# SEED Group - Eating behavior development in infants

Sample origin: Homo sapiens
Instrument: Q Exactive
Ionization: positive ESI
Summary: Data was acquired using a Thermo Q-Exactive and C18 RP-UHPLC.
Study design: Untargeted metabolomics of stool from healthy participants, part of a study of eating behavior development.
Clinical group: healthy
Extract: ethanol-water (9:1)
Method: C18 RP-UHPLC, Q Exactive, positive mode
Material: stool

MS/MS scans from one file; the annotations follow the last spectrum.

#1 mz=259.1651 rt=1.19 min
69.0702 8 C5H9+ loss of C7H14N2O4
70.0654 5 C4H8N+ loss of C8H15NO4
72.0811 3
74.0602 4
84.0809 31 C5H10N+ loss of C7H13NO4
84.9598 5
86.0601 19 C4H8NO+ loss of C8H15NO3
86.0965 100 C5H12N+ loss of C7H11NO4
87.0997 4
100.0393 9 C4H6NO2+ loss of C8H17NO2
103.1230 9 C5H15N2+ loss of C7H8O4
126.1278 3
128.1070 36 C7H14NO+ loss of C5H9NO3
129.1021 9 C6H13N2O+ loss of C6H10O3
142.1227 80 C8H16NO+ loss of C4H7NO3
143.1270 4
145.1336 7 C7H17N2O+ loss of C5H6O3
147.1126 5 C6H15N2O2+ loss of C6H8O2
154.1228 4
159.1491 15 C8H19N2O+ loss of C4H4O3
168.1020 19 C9H14NO2+ loss of C3H9NO2
182.1174 6 C10H16NO2+ loss of C2H7NO2
185.1285 62 C9H17N2O2+ loss of C3H6O2
186.1123 7 C9H16NO3+ loss of C3H7NO
186.1317 4
199.1440 12 C10H19N2O2+ loss of C2H4O2
199.1805 18
200.1281 13 C10H18NO3+ loss of C2H5NO
203.1388 6 C9H19N2O3+ loss of C3H4O
230.9299 8
235.9505 4
236.9491 5
241.1546 96 C12H21N2O3+ loss of H2O
242.1586 7
248.9402 19
259.1653 12 C12H23N2O4+ precursor
#2 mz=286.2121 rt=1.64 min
69.0701 6 C5H9+
70.0654 68 C4H8N+
72.0811 10 C4H10N+
84.0443 6 C4H6NO+
84.0809 23 C5H10N+
84.9596 6
86.0965 83 C5H12N+
89.0598 8
98.0963 6 C6H12N+ loss of C8H16N2O3
100.0756 100 C5H10NO+ loss of C9H18N2O2
101.0596 8 C5H9O2+ loss of C9H19N3O
116.0706 93 C5H10NO2+ loss of C9H18N2O
127.0866 31 C6H11N2O+ loss of C8H17NO2
128.1069 33 C7H14NO+ loss of C7H14N2O2
129.1021 6 C6H13N2O+ loss of C8H15NO2
142.1227 10 C8H16NO+ loss of C6H12N2O2
143.1177 30 C7H15N2O+ loss of C7H13NO2
144.1018 5 C7H14NO2+ loss of C7H14N2O
145.1335 58 C7H17N2O+ loss of C7H11NO2
155.0813 22 C7H11N2O2+ loss of C7H17NO
157.1337 11 C8H17N2O+ loss of C6H11NO2
167.1162 5
171.1124 6 C8H15N2O2+ loss of C6H13NO
199.1434 6 C10H19N2O2+ loss of C4H9NO
223.1439 6 C12H19N2O2+ loss of C2H9NO
226.1918 24 C12H24N3O+ loss of C2H4O2
227.1753 70 C12H23N2O2+ loss of C2H5NO
228.1785 6
229.1539 5 C11H21N2O3+ loss of C3H7N
241.0015 6
241.1537 8 C12H21N2O3+ loss of C2H7N
244.2016 9 C12H26N3O2+ loss of C2H2O
244.9351 8
263.9036 15
268.2013 11 C14H26N3O2+ loss of H2O
286.2118 59 C14H28N3O3+ precursor
#3 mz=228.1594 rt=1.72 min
55.0546 1
70.0654 7 C4H8N+ loss of C8H14O3
82.0652 11 C5H8N+ loss of C7H14O3
84.0808 2
84.9597 2
86.0964 14 C5H12N+ loss of C7H10O3
100.0755 1
116.0705 19 C5H10NO2+ loss of C7H12O
128.0705 100 C6H10NO2+ loss of C6H12O
129.0740 3
182.1536 1
201.0065 2
201.0910 1
210.1124 1
219.0177 1
228.1591 8 C12H22NO3+ precursor
#4 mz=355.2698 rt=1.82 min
69.0702 6 C5H9+
70.0656 28 C4H8N+
72.0810 26 C4H10N+
73.0286 38 C3H5O2+
84.0446 5 C4H6NO+
84.0808 70 C5H10N+
86.0965 71 C5H12N+
87.0441 8 C4H7O2+
89.0597 55
90.9764 6
98.0965 7 C6H12N+
103.0389 27 C4H7O3+
110.0713 19 C5H8N3+
116.0705 22 C5H10NO2+
120.0806 7 C8H10N+
126.0911 24 C7H12NO+
128.1070 21 C7H14NO+
133.0858 32
136.0757 5 C8H10NO+
140.1073 15 C8H14NO+
145.1336 15 C7H17N2O+
152.1069 8 C9H14NO+
157.1337 6 C8H17N2O+ loss of C10H18N2O2
159.1490 14 C8H19N2O+ loss of C10H16N2O2
171.1483 7 C9H19N2O+ loss of C9H16N2O2
194.0803 6 C10H12NO3+ loss of C8H23N3
194.1174 14 C11H16NO2+ loss of C7H19N3O
195.0759 6 C9H11N2O3+ loss of C9H24N2
211.1444 47 C11H19N2O2+ loss of C7H16N2O
212.1027 6 C9H14N3O3+ loss of C9H21N
237.1588 20 C13H21N2O2+ loss of C5H14N2O
253.1540 100 C13H21N2O3+ loss of C5H14N2
266.2221 8 C15H28N3O+ loss of C3H7NO2
309.2644 30 C17H33N4O+ loss of CH2O2
337.2594 40 C18H33N4O2+ loss of H2O
355.2698 41 C18H35N4O3+ precursor
#5 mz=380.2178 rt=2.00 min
69.0701 1 C5H9+
70.0654 2 C4H8N+
72.0810 1 C4H10N+
84.0809 4 C5H10N+
86.0965 6 C5H12N+
100.0395 1 C4H6NO2+
114.0914 1 C6H12NO+
116.0705 1 C5H10NO2+
120.0808 1 C8H10N+
126.0913 1 C7H12NO+
128.1071 1 C7H14NO+
151.1230 16 C9H15N2+
163.0276 1
168.1021 1 C9H14NO2+
177.0439 1
189.0435 1
207.0541 2
216.0884 1
221.0703 1
233.0694 2
234.1964 8 C14H24N3+ loss of C5H6O5
235.1799 7 C14H23N2O+ loss of C5H7NO4
236.1766 2 C13H22N3O+ loss of C6H8O4
236.2116 7 C14H26N3+ loss of C5H4O5
237.1600 1
251.0801 1
277.0951 4 C14H15NO5+•
278.0979 1
280.2014 14 C15H26N3O2+ loss of C4H4O3
281.2057 1
321.1215 1
334.2124 2 C18H28N3O3+ loss of CH2O2
336.2275 5 C18H30N3O3+ loss of CO2
361.1477 1
362.2094 1
380.2189 100 C19H30N3O5+ precursor
#6 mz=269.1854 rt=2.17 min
57.0339 2
69.0701 4 C5H9+
70.0654 2
74.0602 3
84.0808 100 C5H10N+ loss of C9H15NO3
85.0841 2
86.0601 8 C4H8NO+ loss of C10H17NO2
86.0965 53 C5H12N+ loss of C9H13NO3
87.0997 1
100.0756 17 C5H10NO+ loss of C9H15NO2
110.0712 2
120.0806 1
128.0704 4
140.0705 2
140.1069 24 C8H14NO+ loss of C6H11NO2
142.1226 27 C8H16NO+ loss of C6H9NO2
153.0656 2
154.1225 1
169.1335 21 C9H17N2O+ loss of C5H8O2
177.1386 1
178.1225 5 C11H16NO+ loss of C3H9NO2
183.0777 1
195.1488 3
196.1331 34 C11H18NO2+ loss of C3H7NO
197.1366 2
209.1285 4
210.1314 1
213.1597 10 C11H21N2O2+ loss of C3H4O
226.1550 3
251.1756 2
269.1856 62 C14H25N2O3+ precursor
#7 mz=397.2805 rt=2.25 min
69.0702 3
70.0654 11 C4H8N+
72.0446 4 C3H6NO+
82.0652 6 C5H8N+
84.0808 58 C5H10N+
86.0965 19 C5H12N+
110.0600 5 C6H8NO+
110.0713 3
114.0913 12 C6H12NO+
116.0706 3
124.0756 7 C7H10NO+
126.0913 35 C7H12NO+
128.1069 25 C7H14NO+
142.1227 7 C8H16NO+
145.1335 8 C7H17N2O+
148.1120 7 C10H14N+
152.1070 11 C9H14NO+
155.1178 10 C8H15N2O+
166.1226 11 C10H16NO+
177.1386 3
183.1489 9 C10H19N2O+
194.1173 7 C11H16NO2+
211.1440 24 C11H19N2O2+ loss of C9H18N2O2
213.1596 4 C11H21N2O2+ loss of C9H16N2O2
225.1598 24 C12H21N2O2+ loss of C8H16N2O2
236.1756 19 C13H22N3O+ loss of C7H15NO3
238.1909 4 C13H24N3O+ loss of C7H13NO3
253.1543 86 C13H21N2O3+ loss of C7H16N2O
254.1577 6
302.2218 10 C18H28N3O+ loss of C2H9NO3
351.2755 28 C19H35N4O2+ loss of CH2O2
352.2781 4
361.2597 13 C20H33N4O2+ loss of 2 H2O
379.2704 68 C20H35N4O3+ loss of H2O
380.2742 7
397.2807 100 C20H37N4O4+ precursor
#8 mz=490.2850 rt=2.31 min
69.0338 20 C4H5O+
70.0655 5
72.0810 7
81.0336 3
83.0492 6 C5H7O+
84.0808 7
85.0284 4 C4H5O2+
86.0964 16
87.0441 17 C4H7O2+
89.0597 100 C4H9O2+
99.0441 5 C5H7O2+
107.0703 3
111.0440 13 C6H7O2+
116.0706 7
129.0546 14 C6H9O3+
133.0859 61
145.1333 4
147.0656 4
164.1067 3
173.0806 7 C8H13O4+
177.1121 14 C8H17O4+
212.1280 3
216.1227 6 C10H18NO4+
221.1379 3
230.1389 3
234.1333 3
263.1753 9
283.1740 3
291.1693 6
311.1963 3
327.2004 16 C14H31O8+ loss of C6H13NO4
406.2332 4
445.1363 3
447.3473 3
455.2491 4
473.2603 6 C20H41O12+ loss of NH3
#9 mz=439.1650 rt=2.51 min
55.0183 12 C3H3O+
60.0448 49 C2H6NO+
70.0654 3
84.0809 4
86.0965 4
87.0553 3
104.0528 6 C4H10NS+
115.0502 3
124.0394 6 C6H6NO2+
130.0651 100 C9H8N+
131.0685 4
131.0815 6 C5H11N2O2+
132.0444 8 C8H6NO+
132.0806 3
133.0319 3
150.0583 7 C5H12NO2S+
157.0760 15 C10H9N2+
158.0601 10 C10H8NO+
159.0915 5 C10H11N2+
173.0707 2
175.0866 16 C10H11N2O+
185.0710 7
203.0812 4 C11H11N2O2+
217.0972 2
227.0815 32
228.0848 2
244.1076 3
245.0916 4
246.1235 3
255.0762 28
256.0794 2
262.1182 22 C13H16N3O3+ loss of C6H11NO3S
272.1027 7 C14H14N3O3+ loss of C5H13NO3S
273.0862 10
290.1129 23 C14H16N3O4+ loss of C5H11NO2S
334.1216 11 C16H20N3O3S+ loss of C3H7NO3
#10 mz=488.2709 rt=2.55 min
70.0654 11 C4H8N+
72.0810 37 C4H10N+
74.0602 7 C3H8NO+
74.0967 36 C4H12N+
83.0603 10 C4H7N2+
84.0444 57 C4H6NO+
84.0809 12 C5H10N+
86.0965 52 C5H12N+
89.0597 39 C4H9O2+
101.0709 100 C4H9N2O+
102.0549 21 C4H8NO2+
103.0390 6 C4H7O3+
110.0712 7 C5H8N3+
116.0707 5 C5H10NO2+
129.0657 12 C5H9N2O2+
129.1021 9 C6H13N2O+
132.1019 30 C6H14NO2+
133.0859 23
138.0911 7 C8H12NO+
145.1332 5 C7H17N2O+
156.1024 6 C8H14NO2+
183.1128 74 C9H15N2O2+
196.1446 5 C10H18N3O+
197.1283 46 C10H17N2O2+
201.1232 46 C9H17N2O3+
211.1078 34 C10H15N2O3+
225.1232 6 C11H17N2O3+
227.1036 11 C10H15N2O4+
228.1347 10 C10H18N3O3+
229.1184 12 C10H17N2O4+
242.1498 81 C11H20N3O3+
243.1334 70 C11H19N2O4+
260.1602 26 C11H22N3O4+
339.1667 27 C15H23N4O5+ loss of C6H15NO3
357.1768 4 C15H25N4O6+ loss of C6H13NO2
447.3492 5
#11 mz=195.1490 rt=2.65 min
56.9652 4
58.9954 5
69.0702 7 C5H9+ loss of C6H10N2O
70.0654 5 C4H8N+ loss of C7H11NO
80.0496 7 C5H6N+ loss of C6H13NO
82.0652 9 C5H8N+ loss of C6H11NO
84.0808 17 C5H10N+ loss of C6H9NO
85.0284 13
86.0965 76 C5H12N+ loss of C6H7NO
86.9900 4
89.0597 43
94.0651 11 C6H8N+ loss of C5H11NO
98.0599 5 C5H8NO+ loss of C6H11N
98.0964 3
108.0808 3
110.0599 4 C6H8NO+ loss of C5H11N
120.0806 3
122.0600 9 C7H8NO+ loss of C4H11N
128.1068 2
133.0859 10
135.0442 4
136.0760 4
136.1120 100 C9H14N+ loss of C2H5NO
137.1154 4
148.1117 3
150.0918 5 C9H12NO+ loss of C2H7N
150.1277 90 C10H16N+ loss of CH3NO
151.1311 4
153.1386 67 C9H17N2+ loss of C2H2O
160.1122 2
167.1542 52 C10H19N2+ loss of CO
168.1018 4
174.1442 3
175.0801 3
178.1223 13 C11H16NO+ loss of NH3
195.1491 78 C11H19N2O+ precursor
#12 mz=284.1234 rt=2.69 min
60.0448 3
69.0700 2
70.0654 2
81.0448 2
84.0808 4 C5H10N+
86.0964 5 C5H12N+ loss of C7H6N2O5
89.0597 16 C4H9O2+ loss of C8H9N3O3
96.0808 1
109.0397 2
123.0915 14 C7H11N2+ loss of C5H7NO5
124.0758 2
133.0858 6
137.0345 18 C6H5N2O2+ loss of C6H13NO3
137.0708 4 C7H9N2O+ loss of C5H9NO4
151.0865 20 C8H11N2O+ loss of C4H7NO4
155.0450 18 C6H7N2O3+ loss of C6H11NO2
165.0658 9 C8H9N2O2+ loss of C4H9NO3
178.0610 2
179.0814 52 C9H11N2O2+ loss of C3H7NO3
180.0864 2
183.0765 4 C8H11N2O3+ loss of C4H7NO2
185.1646 6
194.0922 3
196.0713 2
197.0919 83 C9H13N2O3+ loss of C3H5NO2
198.0954 3
216.0331 10
220.1081 5 C11H14N3O2+ loss of CH2O2 + H2O
222.1236 10 C11H16N3O2+ loss of CH2O3
234.0438 5
238.1184 33 C11H16N3O3+ loss of CH2O2
239.1214 2
262.0382 4
266.1130 14 C12H16N3O4+ loss of H2O
280.0481 2
284.1234 100 C12H18N3O5+ precursor

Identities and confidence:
1 (259.1651): Likely formula C12H22N2O4 ([M+H]+, ion C12H23N2O4+). Class: Carboxylic acids and derivatives.
Candidates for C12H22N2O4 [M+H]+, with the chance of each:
CCC(=O)NCCCCCNC(=O)CCC(=O)O (in silico), p=0.19
none of these, p=0.81
2 (286.2121): Likely formula C14H27N3O3 ([M+H]+, ion C14H28N3O3+). Estimated probability 0.82.
Candidates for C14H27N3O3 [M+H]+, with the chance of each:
CC(=O)NCCCCCNC(=O)CCCCNC(C)=O (in silico), p=0.18
none of these, p=0.82
3 (228.1594): Likely formula C12H21NO3 ([M+H]+, ion C12H22NO3+). Class: Carboxylic acids and derivatives.
4 (355.2698): Ion formula C18H35N4O3+; adduct and structure open.
5 (380.2178): Tentative composition C19H30N3O5+.
6 (269.1854): Likely formula C14H24N2O3 ([M+H]+, ion C14H25N2O3+). Class: Carboxylic acids and derivatives. Estimated probability 0.86.
7 (397.2805): Likely formula C20H36N4O4 ([M+H]+, ion C20H37N4O4+). Estimated probability 0.86.
8 (490.2850): Likely formula C20H40O12 ([M+NH4]+, ion C20H44NO12+). Class: Organooxygen compounds. Estimated probability 0.96.
9 (439.1650): Likely formula C19H26N4O6S ([M+H]+, ion C19H27N4O6S+). Class: Carboxylic acids and derivatives. Estimated probability 0.92.
Candidates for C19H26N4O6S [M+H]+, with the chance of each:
CSCCC(NC(=O)C(CC1(O)C=Nc2ccccc21)NC(=O)C(N)CO)C(=O)O (in silico), p=0.12
none of these, p=0.88
10 (488.2709): Likely formula C21H37N5O8 ([M+H]+, ion C21H38N5O8+). Estimated probability 0.99.
11 (195.1490): Tentative composition C11H19N2O+. Estimated probability 0.84.
12 (284.1234): Likely formula C12H17N3O5 ([M+H]+, ion C12H18N3O5+). Class: Carboxylic acids and derivatives. Estimated probability 0.97.
